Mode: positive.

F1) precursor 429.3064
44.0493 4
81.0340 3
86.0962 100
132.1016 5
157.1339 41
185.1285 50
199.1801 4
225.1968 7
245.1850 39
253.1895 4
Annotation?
Likely formula C21H40N4O5 ([M+H]+, ion C21H41N4O5+). Class: Polypeptides. Estimated probability 0.98. It comes off at 389 s.
Chance of each structure for C21H40N4O5 [M+H]+: CC(C)CC(NC(=O)C(CC(C)C)NC(=O)C(CC(C)C)NC(=O)C(C)N)C(=O)O (in silico) (0.09); CCC(C)C(NC(=O)C(CC(C)C)NC(=O)C(CC(C)C)NC(=O)C(C)N)C(=O)O (in silico) (0.03); other (0.88)
Annotated peaks: 245.1850 = C12H25N2O3+; 225.1968 = C13H25N2O+; 185.1285 = C9H17N2O2+; 157.1339 = C8H17N2O+; 132.1016 = C6H14NO2+; 86.0962 = C5H12N+; 44.0493 = C2H6N+

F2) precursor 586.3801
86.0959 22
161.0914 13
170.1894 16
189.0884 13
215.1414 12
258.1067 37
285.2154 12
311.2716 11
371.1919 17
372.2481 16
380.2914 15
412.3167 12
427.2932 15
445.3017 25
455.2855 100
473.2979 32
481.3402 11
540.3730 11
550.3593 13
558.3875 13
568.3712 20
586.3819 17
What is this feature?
Likely formula C28H51N5O8 ([M+H]+, ion C28H52N5O8+). Class: Carboxylic acids and derivatives. Estimated probability 0.96. It comes off at 567 s.
Annotated peaks: 586.3819 = C28H52N5O8+ precursor; 568.3712 = C28H50N5O7+ (loss of H2O); 558.3875 = C27H52N5O7+ (loss of CO); 550.3593 = C28H48N5O6+ (loss of 2 H2O); 540.3730 = C27H50N5O6+ (loss of CH2O2); 481.3402 = C25H45N4O5+; 455.2855 = C22H39N4O6+; 445.3017 = C21H41N4O6+; 412.3167 = C22H42N3O4+; 372.2481 = C18H34N3O5+; 371.1919 = C16H27N4O6+; 311.2716 = C23H35+; 258.1067 = C10H16N3O5+; 189.0884 = C10H11N3O+•; 170.1894 = C11H24N+; 161.0914 = C6H13N2O3+; 86.0959 = C5H12N+

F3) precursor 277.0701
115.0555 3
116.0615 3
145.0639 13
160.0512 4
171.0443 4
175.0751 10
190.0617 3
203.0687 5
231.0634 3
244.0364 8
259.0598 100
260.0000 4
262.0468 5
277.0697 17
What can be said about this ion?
Likely formula C14H12O6 ([M+H]+, ion C14H13O6+). Estimated probability 0.97. It comes off at 347 s.
Annotated peaks: 277.0697 = C14H13O6+ precursor; 259.0598 = C14H11O5+ (loss of H2O); 203.0687 = C12H11O3+ (loss of C2H2O3); 175.0751 = C11H11O2+; 145.0639 = C10H9O+

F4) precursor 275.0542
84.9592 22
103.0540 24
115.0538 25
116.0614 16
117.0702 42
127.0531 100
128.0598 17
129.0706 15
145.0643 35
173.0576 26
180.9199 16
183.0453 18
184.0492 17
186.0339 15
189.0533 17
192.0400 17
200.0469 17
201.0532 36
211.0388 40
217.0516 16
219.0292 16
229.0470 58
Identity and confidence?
Likely formula C14H10O6 ([M+H]+, ion C14H11O6+). Estimated probability 0.94. It comes off at 376 s.
Chance of each structure for C14H10O6 [M+H]+: Parasperone A, O=c1cc(O)c2c(O)c3c(O)cc(CO)oc3cc2c1 (0.40); 4,6,7,8,9-pentahydroxy-3-methylphenalen-1-one, CC1=CC(=O)c2c(O)c(O)c(O)c3c(O)cc(O)c1c23 (0.05); other (0.55)
Annotated peaks: 219.0292 = C11H7O5+ (loss of C3H4O); 211.0388 = C13H7O3+ (loss of CH2O2 + H2O); 201.0532 = C12H9O3+ (loss of C2H2O3); 200.0469 = C12H8O3+•; 189.0533 = C11H9O3+ (loss of C3H2O3); 145.0643 = C10H9O+; 129.0706 = C10H9+; 127.0531 = C10H7+; 116.0614 = C9H8+•; 115.0538 = C9H7+; 103.0540 = C8H7+

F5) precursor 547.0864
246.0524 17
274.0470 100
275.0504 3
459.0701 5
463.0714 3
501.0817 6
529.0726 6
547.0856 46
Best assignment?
Ion formula C28H19O12+; adduct and structure open. Class: Naphthopyrans. Estimated probability 1.00. It comes off at 422 s.
Annotated peaks: 547.0856 = C28H19O12+ precursor; 529.0726 = C28H17O11+ (loss of H2O); 501.0817 = C27H17O10+ (loss of CH2O2); 459.0701 = C25H15O9+ (loss of C3H4O3); 274.0470 = C14H10O6+•; 246.0524 = C13H10O5+•

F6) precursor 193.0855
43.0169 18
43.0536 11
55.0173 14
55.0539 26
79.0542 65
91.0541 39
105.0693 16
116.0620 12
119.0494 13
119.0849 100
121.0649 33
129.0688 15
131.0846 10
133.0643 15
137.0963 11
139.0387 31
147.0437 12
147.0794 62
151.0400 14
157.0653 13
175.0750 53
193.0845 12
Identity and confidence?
Ion formula C11H13O3+; adduct and structure open. Estimated probability 1.00. It comes off at 453 s.
Annotated peaks: 193.0845 = C11H13O3+ precursor; 175.0750 = C11H11O2+ (loss of H2O); 157.0653 = C11H9O+ (loss of 2 H2O); 147.0794 = C10H11O+ (loss of CH2O2); 147.0437 = C9H7O2+ (loss of C2H6O); 139.0387 = C7H7O3+ (loss of C4H6); 137.0963 = C9H13O+ (loss of C2O2); 133.0643 = C9H9O+ (loss of C2H4O2); 131.0846 = C10H11+ (loss of CH2O3); 129.0688 = C10H9+ (loss of CH2O2 + H2O); 121.0649 = C8H9O+ (loss of C3H4O2); 119.0849 = C9H11+ (loss of C2H2O3); 119.0494 = C8H7O+ (loss of C3H6O2); 116.0620 = C9H8+•; 105.0693 = C8H9+ (loss of C3H4O3); 91.0541 = C7H7+; 79.0542 = C6H7+; 55.0539 = C4H7+; 55.0173 = C3H3O+; 43.0536 = C3H7+; 43.0169 = C2H3O+

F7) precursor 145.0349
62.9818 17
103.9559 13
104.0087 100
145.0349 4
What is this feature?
Not annotated. It comes off at 493 s.

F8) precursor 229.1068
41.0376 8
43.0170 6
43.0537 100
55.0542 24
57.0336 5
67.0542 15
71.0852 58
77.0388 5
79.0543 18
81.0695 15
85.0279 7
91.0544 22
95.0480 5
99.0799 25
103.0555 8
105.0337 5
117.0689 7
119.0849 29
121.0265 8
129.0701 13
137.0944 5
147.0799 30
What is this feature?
Likely formula C11H16O5 ([M+H]+, ion C11H17O5+). Estimated probability 0.93. It comes off at 300 s.
Annotated peaks: 147.0799 = C10H11O+ (loss of CH6O4); 129.0701 = C10H9+; 119.0849 = C9H11+; 117.0689 = C9H9+; 105.0337 = C7H5O+; 99.0799 = C6H11O+; 95.0480 = C6H7O+; 91.0544 = C7H7+; 85.0279 = C4H5O2+; 81.0695 = C6H9+; 79.0543 = C6H7+; 77.0388 = C6H5+; 71.0852 = C5H11+; 67.0542 = C5H7+; 57.0336 = C3H5O+; 55.0542 = C4H7+; 43.0537 = C3H7+; 43.0170 = C2H3O+; 41.0376 = C3H5+

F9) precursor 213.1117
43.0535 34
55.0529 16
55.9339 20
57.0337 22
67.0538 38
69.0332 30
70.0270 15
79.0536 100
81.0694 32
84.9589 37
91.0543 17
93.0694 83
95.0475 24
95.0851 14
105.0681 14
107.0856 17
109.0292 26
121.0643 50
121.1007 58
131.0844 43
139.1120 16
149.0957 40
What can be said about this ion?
Likely formula C11H16O4 ([M+H]+, ion C11H17O4+). Estimated probability 0.93. It comes off at 319 s.
Annotated peaks: 149.0957 = C10H13O+ (loss of CH2O2 + H2O); 139.1120 = C9H15O+ (loss of C2H2O3); 131.0844 = C10H11+ (loss of CH6O4); 121.1007 = C9H13+ (loss of C2H4O4); 121.0643 = C8H9O+ (loss of C3H8O3); 109.0292 = C6H5O2+; 107.0856 = C8H11+; 95.0851 = C7H11+; 93.0694 = C7H9+; 91.0543 = C7H7+; 81.0694 = C6H9+; 79.0536 = C6H7+; 69.0332 = C4H5O+; 67.0538 = C5H7+; 57.0337 = C3H5O+; 43.0535 = C3H7+

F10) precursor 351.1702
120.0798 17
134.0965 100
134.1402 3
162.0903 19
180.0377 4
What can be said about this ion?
Unassigned. It comes off at 499 s.

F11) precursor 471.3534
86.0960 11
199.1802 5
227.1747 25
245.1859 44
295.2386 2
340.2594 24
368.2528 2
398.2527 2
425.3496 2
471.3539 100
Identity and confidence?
Likely formula C24H46N4O5 ([M+H]+, ion C24H47N4O5+). Estimated probability 0.92. It comes off at 442 s.
Annotated peaks: 471.3539 = C24H47N4O5+ precursor; 368.2528 = C19H34N3O4+; 340.2594 = C18H34N3O3+; 295.2386 = C17H31N2O2+; 245.1859 = C12H25N2O3+; 227.1747 = C12H23N2O2+; 199.1802 = C11H23N2O+; 86.0960 = C5H12N+

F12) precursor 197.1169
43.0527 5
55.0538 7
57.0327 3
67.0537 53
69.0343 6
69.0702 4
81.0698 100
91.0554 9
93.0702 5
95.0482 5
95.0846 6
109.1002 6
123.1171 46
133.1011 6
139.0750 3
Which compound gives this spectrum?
Likely formula C11H16O3 ([M+H]+, ion C11H17O3+). Class: Pyrans. Estimated probability 0.95. It comes off at 472 s.
Chance of each structure for C11H16O3 [M+H]+: Germicidin, CCc1c(O)cc(C(C)CC)oc1=O (0.14); CCCc1cc(O)c(CCC)c(=O)o1 (in silico) (0.08); other (0.78)
Annotated peaks: 133.1011 = C10H13+ (loss of CH2O2 + H2O); 123.1171 = C9H15+ (loss of C2H2O3); 109.1002 = C8H13+ (loss of C3H4O3); 95.0846 = C7H11+; 95.0482 = C6H7O+; 93.0702 = C7H9+; 81.0698 = C6H9+; 69.0702 = C5H9+; 69.0343 = C4H5O+; 67.0537 = C5H7+; 55.0538 = C4H7+

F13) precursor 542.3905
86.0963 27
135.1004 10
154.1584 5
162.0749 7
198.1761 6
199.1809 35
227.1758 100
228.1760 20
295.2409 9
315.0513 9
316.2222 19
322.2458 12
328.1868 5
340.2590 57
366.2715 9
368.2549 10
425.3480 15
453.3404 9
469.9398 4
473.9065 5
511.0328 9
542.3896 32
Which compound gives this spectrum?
Likely formula C27H51N5O6 ([M+H]+, ion C27H52N5O6+). Estimated probability 0.95. It comes off at 435 s.
Annotated peaks: 542.3896 = C27H52N5O6+ precursor; 453.3404 = C24H45N4O4+ (loss of C3H7NO2); 425.3480 = C23H45N4O3+; 368.2549 = C19H34N3O4+; 366.2715 = C15H36N5O5+; 340.2590 = C18H34N3O3+; 328.1868 = C15H26N3O5+; 316.2222 = C15H30N3O4+; 295.2409 = C22H31+; 227.1758 = C12H23N2O2+; 199.1809 = C11H23N2O+; 162.0749 = C6H12NO4+; 154.1584 = C10H20N+; 135.1004 = C6H15O3+; 86.0963 = C5H12N+

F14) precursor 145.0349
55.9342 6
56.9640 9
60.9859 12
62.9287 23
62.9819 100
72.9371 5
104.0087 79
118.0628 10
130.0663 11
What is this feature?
Unknown. It comes off at 546 s.

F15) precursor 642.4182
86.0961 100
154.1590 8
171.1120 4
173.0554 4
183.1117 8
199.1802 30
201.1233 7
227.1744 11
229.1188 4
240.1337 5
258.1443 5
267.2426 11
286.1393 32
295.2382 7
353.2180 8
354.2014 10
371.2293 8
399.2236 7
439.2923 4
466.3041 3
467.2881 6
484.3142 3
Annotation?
Likely formula C30H52N6O8 ([M+NH4]+, ion C30H56N7O8+). Estimated probability 0.93. It comes off at 439 s.
Annotated peaks: 399.2236 = C18H31N4O6+; 371.2293 = C17H31N4O5+; 354.2014 = C17H28N3O5+; 295.2382 = C17H31N2O2+; 267.2426 = C16H31N2O+; 240.1337 = C11H18N3O3+; 227.1744 = C12H23N2O2+; 201.1233 = C9H17N2O3+; 199.1802 = C11H23N2O+; 183.1117 = C9H15N2O2+; 154.1590 = C10H20N+; 86.0961 = C5H12N+

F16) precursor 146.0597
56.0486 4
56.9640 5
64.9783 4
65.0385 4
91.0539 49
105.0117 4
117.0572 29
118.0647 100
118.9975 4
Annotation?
Ion formula C9H8NO+; adduct and structure open. Estimated probability 1.00. It comes off at 321 s.
Annotated peaks: 118.0647 = C8H8N+ (loss of CO); 117.0572 = C8H7N+•; 91.0539 = C7H7+ (loss of C2HNO)

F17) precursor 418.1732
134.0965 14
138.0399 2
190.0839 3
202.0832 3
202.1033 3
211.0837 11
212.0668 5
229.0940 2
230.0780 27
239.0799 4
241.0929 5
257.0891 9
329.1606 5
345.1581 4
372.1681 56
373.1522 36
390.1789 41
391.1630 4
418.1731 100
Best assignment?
Likely formula C22H25N3O4 ([M+Na]+, ion C22H25N3NaO4+). Class: Carboxylic acids and derivatives. Estimated probability 0.95. It comes off at 495 s.
Annotated peaks: 418.1731 = C22H25N3NaO4+ precursor; 391.1630 = C21H24N2NaO4+ (loss of HCN); 390.1789 = C21H25N3NaO3+ (loss of CO); 373.1522 = C21H22N2NaO3+ (loss of CH3NO); 372.1681 = C21H23N3NaO2+ (loss of CH2O2); 329.1606 = C20H22N2NaO+ (loss of C2H3NO3); 257.0891 = C12H14N2NaO3+; 241.0929 = C12H14N2NaO2+; 230.0780 = C11H13NNaO3+; 229.0940 = C11H14N2NaO2+; 211.0837 = C11H12N2NaO+; 202.1033 = C7H17NNaO4+; 190.0839 = C9H13NNaO2+; 134.0965 = C9H12N+

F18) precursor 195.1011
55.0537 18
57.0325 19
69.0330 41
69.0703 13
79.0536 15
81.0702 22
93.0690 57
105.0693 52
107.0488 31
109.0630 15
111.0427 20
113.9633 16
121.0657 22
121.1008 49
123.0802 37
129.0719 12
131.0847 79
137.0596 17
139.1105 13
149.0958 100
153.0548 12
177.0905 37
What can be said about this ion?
Ion formula C11H15O3+; adduct and structure open. Estimated probability 1.00. It comes off at 413 s.
Annotated peaks: 177.0905 = C11H13O2+ (loss of H2O); 153.0548 = C8H9O3+ (loss of C3H6); 149.0958 = C10H13O+ (loss of CH2O2); 139.1105 = C9H15O+ (loss of C2O2); 137.0596 = C8H9O2+ (loss of C3H6O); 131.0847 = C10H11+ (loss of CH2O2 + H2O); 123.0802 = C8H11O+ (loss of C3H4O2); 121.1008 = C9H13+ (loss of C2H2O3); 111.0427 = C6H7O2+ (loss of C5H8O); 107.0488 = C7H7O+ (loss of C4H8O2); 105.0693 = C8H9+ (loss of C3H6O3); 93.0690 = C7H9+; 81.0702 = C6H9+; 79.0536 = C6H7+; 69.0703 = C5H9+; 69.0330 = C4H5O+; 57.0325 = C3H5O+; 55.0537 = C4H7+

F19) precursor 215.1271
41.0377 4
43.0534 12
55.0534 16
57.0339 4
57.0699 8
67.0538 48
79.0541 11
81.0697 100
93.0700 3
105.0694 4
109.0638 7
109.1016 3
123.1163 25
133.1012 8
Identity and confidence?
Likely formula C11H18O4 ([M+H]+, ion C11H19O4+). Estimated probability 0.96. It comes off at 473 s.
Annotated peaks: 133.1012 = C10H13+ (loss of CH6O4); 123.1163 = C9H15+ (loss of C2H4O4); 109.0638 = C7H9O+; 81.0697 = C6H9+; 79.0541 = C6H7+; 67.0538 = C5H7+; 57.0699 = C4H9+; 57.0339 = C3H5O+; 55.0534 = C4H7+; 43.0534 = C3H7+

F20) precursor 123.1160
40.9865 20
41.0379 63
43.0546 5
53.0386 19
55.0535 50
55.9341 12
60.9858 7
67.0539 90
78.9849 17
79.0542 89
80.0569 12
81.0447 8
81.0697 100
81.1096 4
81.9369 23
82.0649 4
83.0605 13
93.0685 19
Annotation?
Ion formula C9H15+; adduct and structure open. Estimated probability 1.00. It comes off at 472 s.
Annotated peaks: 81.0697 = C6H9+ (loss of C3H6); 79.0542 = C6H7+ (loss of C3H8); 67.0539 = C5H7+ (loss of C4H8); 55.0535 = C4H7+ (loss of C5H8); 53.0386 = C4H5+ (loss of C5H10); 43.0546 = C3H7+ (loss of C6H8); 41.0379 = C3H5+ (loss of C6H10)

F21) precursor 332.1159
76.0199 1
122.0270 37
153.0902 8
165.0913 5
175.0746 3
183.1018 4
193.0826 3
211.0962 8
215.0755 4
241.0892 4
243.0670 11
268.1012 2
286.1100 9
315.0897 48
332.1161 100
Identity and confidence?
Likely formula C14H21NO6S ([M+H]+, ion C14H22NO6S+). Class: Carboxylic acids and derivatives. Estimated probability 0.97. It comes off at 313 s.
Annotated peaks: 332.1161 = C14H22NO6S+ precursor; 315.0897 = C14H19O6S+ (loss of NH3); 286.1100 = C13H20NO4S+ (loss of CH2O2); 268.1012 = C13H18NO3S+ (loss of CH2O2 + H2O); 243.0670 = C11H15O4S+ (loss of C3H7NO2); 241.0892 = C12H17O3S+ (loss of C2H5NO3); 211.0962 = C11H15O4+; 183.1018 = C10H15O3+; 175.0746 = C11H11O2+; 165.0913 = C10H13O2+; 153.0902 = C9H13O2+; 122.0270 = C3H8NO2S+

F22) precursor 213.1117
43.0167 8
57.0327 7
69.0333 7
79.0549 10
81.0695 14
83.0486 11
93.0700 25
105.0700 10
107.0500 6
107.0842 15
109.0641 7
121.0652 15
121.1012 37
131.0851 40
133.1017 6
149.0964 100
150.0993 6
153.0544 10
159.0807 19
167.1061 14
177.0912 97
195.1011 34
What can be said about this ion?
Likely formula C11H16O4 ([M+H]+, ion C11H17O4+). Estimated probability 0.79. It comes off at 413 s.
Annotated peaks: 195.1011 = C11H15O3+ (loss of H2O); 177.0912 = C11H13O2+ (loss of 2 H2O); 167.1061 = C10H15O2+ (loss of CH2O2); 159.0807 = C11H11O+ (loss of 3 H2O); 153.0544 = C8H9O3+ (loss of C3H8O); 149.0964 = C10H13O+ (loss of CH2O2 + H2O); 133.1017 = C10H13+ (loss of CH4O4); 131.0851 = C10H11+ (loss of CH6O4); 121.1012 = C9H13+ (loss of C2H4O4); 121.0652 = C8H9O+ (loss of C3H8O3); 109.0641 = C7H9O+; 107.0842 = C8H11+; 107.0500 = C7H7O+; 105.0700 = C8H9+; 93.0700 = C7H9+; 83.0486 = C5H7O+; 81.0695 = C6H9+; 79.0549 = C6H7+; 69.0333 = C4H5O+; 57.0327 = C3H5O+; 43.0167 = C2H3O+

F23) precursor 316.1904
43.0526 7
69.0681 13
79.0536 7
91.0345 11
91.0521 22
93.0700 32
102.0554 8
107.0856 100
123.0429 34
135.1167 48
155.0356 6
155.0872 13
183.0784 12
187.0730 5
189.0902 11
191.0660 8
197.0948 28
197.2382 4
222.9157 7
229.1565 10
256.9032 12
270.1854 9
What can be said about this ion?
Ion formula C19H26NO3+; adduct and structure open. Estimated probability 0.97. It comes off at 331 s.
Annotated peaks: 270.1854 = C18H24NO+ (loss of CH2O2); 197.0948 = C14H13O+; 189.0902 = C12H13O2+; 135.1167 = C10H15+; 123.0429 = C7H7O2+; 107.0856 = C8H11+; 102.0554 = C4H8NO2+; 93.0700 = C7H9+; 79.0536 = C6H7+

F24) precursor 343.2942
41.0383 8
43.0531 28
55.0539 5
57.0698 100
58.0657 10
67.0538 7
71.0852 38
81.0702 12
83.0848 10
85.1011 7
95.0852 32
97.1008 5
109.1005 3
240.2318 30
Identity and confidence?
Putatively Lauramidopropyl betaine (C19H38N2O3, [M+H]+): CCCCCCCCCCCC(=O)NCCC[N+](C)(C)CC(=O)[O-] Chain, branch and double-bond positions are not determined. (Organic acids and derivatives / Carboxylic acids and derivatives). It comes off at 500 s.
Annotated peaks: 240.2318 = C15H30NO+; 109.1005 = C8H13+; 97.1008 = C7H13+; 95.0852 = C7H11+; 85.1011 = C6H13+; 83.0848 = C6H11+; 81.0702 = C6H9+; 71.0852 = C5H11+; 67.0538 = C5H7+; 58.0657 = C3H8N+; 57.0698 = C4H9+; 55.0539 = C4H7+; 43.0531 = C3H7+; 41.0383 = C3H5+

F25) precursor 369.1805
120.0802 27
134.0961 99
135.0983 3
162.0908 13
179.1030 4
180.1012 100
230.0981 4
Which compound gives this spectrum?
Likely formula C21H24N2O4 ([M+H]+, ion C21H25N2O4+). Class: Carboxylic acids and derivatives. Estimated probability 0.99. It comes off at 448 s.
Chance of each structure for C21H24N2O4 [M+H]+: CC(=O)NC(Cc1ccccc1)C(=O)N(C)C(Cc1ccccc1)C(=O)O (in silico) (0.18); CC(=O)NC(Cc1ccccc1)C(=O)NC(CCc1ccccc1)C(=O)O (0.04); other (0.78)
Annotated peaks: 180.1012 = C10H14NO2+; 162.0908 = C10H12NO+; 134.0961 = C9H12N+; 120.0802 = C8H10N+

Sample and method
Sample origin: Aspergillus section Flavi
Acquired on: Agilent Quadrupole Time-of-Flight LC/MS
This injection: material: agar culture plugs; medium: Czapek yeast agar (CYA); extract: isopropanol:ethyl acetate (1:3) with 1% formic acid; time: 7 days
Project: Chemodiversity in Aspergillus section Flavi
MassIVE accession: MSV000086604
